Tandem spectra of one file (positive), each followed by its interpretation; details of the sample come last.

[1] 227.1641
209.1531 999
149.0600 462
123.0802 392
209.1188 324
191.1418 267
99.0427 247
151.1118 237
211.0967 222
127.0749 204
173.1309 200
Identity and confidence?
Ion C13H23O3+, likely [M+H]+ of C13H22O3; structure open. Confidence 0.94. Elutes at 2.7 min.
Assigned peaks: 123.0802 = C8H11O+; 127.0749 = C7H11O2+; 151.1118 = C10H15O+; 191.1418 = C13H19O+; 209.1531 = C13H21O2+

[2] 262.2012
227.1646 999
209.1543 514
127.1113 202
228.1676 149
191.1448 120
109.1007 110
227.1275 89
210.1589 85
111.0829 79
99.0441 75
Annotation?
Ion C13H28NO4+, likely [M+NH4]+ of C13H24O4; structure open. Confidence 0.94. Elutes at 3.0 min.
Assigned peaks: 99.0441 = C5H7O2+; 109.1007 = C8H13+; 127.1113 = C8H15O+; 209.1543 = C13H21O2+; 227.1646 = C13H23O3+

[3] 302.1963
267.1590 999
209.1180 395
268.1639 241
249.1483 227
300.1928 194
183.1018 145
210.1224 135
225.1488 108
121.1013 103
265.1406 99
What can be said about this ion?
The ion is C15H28NO5+. Confidence 0.97. Elutes at 3.1 min.
Assigned peaks: 121.1013 = C9H13+; 183.1018 = C10H15O3+; 209.1180 = C12H17O3+; 225.1488 = C13H21O3+; 249.1483 = C15H21O3+; 267.1590 = C15H23O4+

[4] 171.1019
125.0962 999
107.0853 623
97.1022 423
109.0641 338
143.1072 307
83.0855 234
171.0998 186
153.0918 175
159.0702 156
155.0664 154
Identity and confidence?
The ion is C9H15O3+. May be an in-source fragment. Confidence 1.00. Elutes at 3.1 min.
Assigned peaks: 83.0855 = C6H11+; 97.1022 = C7H13+; 107.0853 = C8H11+; 109.0641 = C7H9O+; 125.0962 = C8H13O+; 143.1072 = C8H15O2+; 153.0918 = C9H13O2+; 171.0998 = C9H15O3+ precursor

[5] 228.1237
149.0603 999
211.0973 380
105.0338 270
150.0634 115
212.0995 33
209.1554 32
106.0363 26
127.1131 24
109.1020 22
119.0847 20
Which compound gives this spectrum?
The ion is C11H18NO4+. Likely class: Benzene and substituted derivatives. Confidence 1.00. Elutes at 3.4 min.
Assigned peaks: 105.0338 = C7H5O+; 149.0603 = C9H9O2+; 211.0973 = C11H15O4+

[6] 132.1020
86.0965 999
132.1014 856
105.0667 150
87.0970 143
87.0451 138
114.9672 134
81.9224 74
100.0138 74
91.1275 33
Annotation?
Ion C6H14NO2+, likely [M+H]+ of C6H13NO2; structure open. Confidence 0.94. Elutes at 3.9 min.
Assigned peaks: 86.0965 = C5H12N+; 132.1014 = C6H14NO2+ precursor
Ranked candidates for C6H13NO2 [M+H]+: 0.07 Leucine, CC(C)CC(N)C(=O)O; 0.05 Isoleucine, CCC(C)C(N)C(=O)O; 0.88 other

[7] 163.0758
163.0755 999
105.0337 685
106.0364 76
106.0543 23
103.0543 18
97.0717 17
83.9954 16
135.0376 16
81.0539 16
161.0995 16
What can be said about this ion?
Ion C10H11O2+, likely [M+H]+ of C10H10O2; structure open. Confidence 0.93. Elutes at 4.0 min.
Assigned peaks: 105.0337 = C7H5O+; 163.0755 = C10H11O2+ precursor
Ranked candidates: 0.29 Allyl benzoate, C=CCOC(=O)c1ccccc1 as [M+H]+; 0.20 Benzoylacetone, CC(=O)CC(=O)c1ccccc1 as [M+H]+; 0.11 2-hydroxypropyl benzoate, CC(O)COC(=O)c1ccccc1 as [M+H-H2O]+; 0.40 other

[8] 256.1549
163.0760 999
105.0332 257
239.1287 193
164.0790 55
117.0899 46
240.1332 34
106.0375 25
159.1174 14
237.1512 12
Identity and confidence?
The ion is C13H22NO4+. Confidence 1.00. Elutes at 4.1 min.
Assigned peaks: 105.0332 = C7H5O+; 163.0760 = C10H11O2+; 239.1287 = C13H19O4+

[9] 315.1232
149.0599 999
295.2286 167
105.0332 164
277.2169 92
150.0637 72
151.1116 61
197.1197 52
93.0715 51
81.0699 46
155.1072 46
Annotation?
Ion C18H19O5+, likely [M+H]+ of C18H18O5; structure open. Confidence 0.93. Elutes at 4.2 min.
Assigned peaks: 81.0699 = C6H9+; 105.0332 = C7H5O+; 149.0599 = C9H9O2+; 151.1116 = C10H15O+
Ranked candidates for C18H18O5 [M+H]+: 0.40 Diethylene glycol dibenzoate, O=C(OCCOCCOC(=O)c1ccccc1)c1ccccc1; 0.60 other

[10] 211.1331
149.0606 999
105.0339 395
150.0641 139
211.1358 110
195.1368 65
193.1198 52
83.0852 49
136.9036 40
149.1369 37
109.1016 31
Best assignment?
Ion C12H19O3+, likely [M+H]+ of C12H18O3; structure open. Confidence 0.92. Elutes at 4.5 min.
Assigned peaks: 83.0852 = C6H11+; 105.0339 = C7H5O+; 149.0606 = C9H9O2+

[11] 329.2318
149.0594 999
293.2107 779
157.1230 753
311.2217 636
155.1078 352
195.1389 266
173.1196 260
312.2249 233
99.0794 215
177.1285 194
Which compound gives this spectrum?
The ion is C18H33O5+. Confidence 0.98. Elutes at 4.5 min.
Assigned peaks: 149.0594 = C9H9O2+; 157.1230 = C9H17O2+; 177.1285 = C12H17O+; 195.1389 = C12H19O2+; 293.2107 = C18H29O3+; 311.2217 = C18H31O4+

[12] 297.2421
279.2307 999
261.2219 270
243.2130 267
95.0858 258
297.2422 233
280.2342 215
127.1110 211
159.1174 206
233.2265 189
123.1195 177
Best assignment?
The ion is C18H33O3+. Confidence 1.00. Elutes at 5.0 min.
Assigned peaks: 95.0858 = C7H11+; 127.1110 = C8H15O+; 159.1174 = C12H15+; 233.2265 = C17H29+; 261.2219 = C18H29O+; 279.2307 = C18H31O2+; 297.2422 = C18H33O3+ precursor

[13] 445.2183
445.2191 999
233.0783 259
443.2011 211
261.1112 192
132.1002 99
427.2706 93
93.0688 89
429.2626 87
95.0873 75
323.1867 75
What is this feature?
Unknown. Elutes at 5.3 min.

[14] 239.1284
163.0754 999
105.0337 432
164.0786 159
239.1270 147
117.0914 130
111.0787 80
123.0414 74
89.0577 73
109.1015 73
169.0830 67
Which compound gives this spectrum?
Ion C13H19O4+, likely [M+H]+ of C13H18O4; structure open. Likely class: Benzene and substituted derivatives. Confidence 0.98. Elutes at 5.3 min.
Assigned peaks: 105.0337 = C7H5O+; 109.1015 = C8H13+; 117.0914 = C6H13O2+; 163.0754 = C10H11O2+; 239.1270 = C13H19O4+ precursor
Ranked candidates for C13H18O4 [M+H]+: 0.38 1-(2-hydroxypropoxy)propan-2-yl benzoate, CC(O)COCC(C)OC(=O)c1ccccc1; 0.11 1-(1-hydroxypropan-2-yloxy)propan-2-yl benzoate, CC(CO)OCC(C)OC(=O)c1ccccc1; 0.51 other

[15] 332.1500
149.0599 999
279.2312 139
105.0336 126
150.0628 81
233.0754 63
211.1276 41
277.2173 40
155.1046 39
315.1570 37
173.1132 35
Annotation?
The ion is C18H22NO5+. Confidence 0.98. Elutes at 5.3 min.
Assigned peaks: 105.0336 = C7H5O+; 149.0599 = C9H9O2+

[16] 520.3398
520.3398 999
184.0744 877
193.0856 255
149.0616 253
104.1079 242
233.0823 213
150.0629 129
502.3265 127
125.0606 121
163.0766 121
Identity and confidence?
Level 3: LPC 18:2 | C26H50NO7P | [M+H]+. Double-bond position and branching are not determined. Elutes at 5.9 min.
Assigned peaks: 104.1079 = C5H14NO+; 125.0606 = C7H9O2+; 184.0744 = C5H15NO4P+; 193.0856 = C11H13O3+; 233.0823 = C13H13O4+; 502.3265 = C26H49NO6P+; 520.3398 = C26H51NO7P+ precursor

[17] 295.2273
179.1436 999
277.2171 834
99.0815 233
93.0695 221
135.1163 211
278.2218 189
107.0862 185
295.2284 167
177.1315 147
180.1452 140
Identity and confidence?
Ion C18H31O3+, likely [M+H]+ of C18H30O3; structure open. Confidence 0.91. Elutes at 6.1 min.
Assigned peaks: 93.0695 = C7H9+; 99.0815 = C6H11O+; 107.0862 = C8H11+; 135.1163 = C10H15+; 179.1436 = C12H19O+; 277.2171 = C18H29O2+; 295.2284 = C18H31O3+ precursor

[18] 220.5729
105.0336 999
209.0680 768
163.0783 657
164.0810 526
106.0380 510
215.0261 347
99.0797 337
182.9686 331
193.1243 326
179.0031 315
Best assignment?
No confident match or formula. Elutes at 6.2 min.

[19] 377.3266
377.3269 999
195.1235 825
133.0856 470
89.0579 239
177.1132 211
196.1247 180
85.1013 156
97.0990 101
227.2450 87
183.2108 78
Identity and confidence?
Ion C21H45O5+, likely [M+H]+ of C21H44O5; structure open. Confidence 0.91. Elutes at 6.8 min.
Assigned peaks: 85.1013 = C6H13+; 183.2108 = C13H27+; 195.1235 = C8H19O5+; 377.3269 = C21H45O5+ precursor
Ranked candidates for C21H44O5 [M+H]+: 0.43 2-[2-[2-(2-tridecoxyethoxy)ethoxy]ethoxy]ethanol, CCCCCCCCCCCCCOCCOCCOCCOCCO; 0.05 2-[2-[2-[2-(11-methyldodecoxy)ethoxy]ethoxy]ethoxy]ethanol, CC(C)CCCCCCCCCCOCCOCCOCCOCCO; 0.52 other

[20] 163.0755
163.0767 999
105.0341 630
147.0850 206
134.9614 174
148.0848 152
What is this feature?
The ion is C10H11O2+. May be an in-source fragment. Confidence 0.95. Elutes at 8.8 min.
Assigned peaks: 105.0341 = C7H5O+; 163.0767 = C10H11O2+ precursor

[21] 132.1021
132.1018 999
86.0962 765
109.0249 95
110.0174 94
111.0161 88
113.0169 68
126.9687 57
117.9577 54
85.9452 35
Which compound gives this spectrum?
Ion C6H14NO2+, likely [M+H]+ of C6H13NO2; structure open. Confidence 0.98. Elutes at 9.1 min.
Assigned peaks: 86.0962 = C5H12N+; 132.1018 = C6H14NO2+ precursor
Ranked candidates for C6H13NO2 [M+H]+: 0.14 Isoleucine, CCC(C)C(N)C(=O)O; 0.06 Leucine, CC(C)CC(N)C(=O)O; 0.80 other

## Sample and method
Species: Homo sapiens
MS platform: maXis
Preparation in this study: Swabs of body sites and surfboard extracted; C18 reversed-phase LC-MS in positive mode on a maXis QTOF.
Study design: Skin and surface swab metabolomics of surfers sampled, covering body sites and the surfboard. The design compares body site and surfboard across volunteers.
This injection: material: surfboard surface swab; method: C18 reversed phase, positive mode, maXis
Title: Surferbiome Ireland
Keywords: surfer, american gut
Accession: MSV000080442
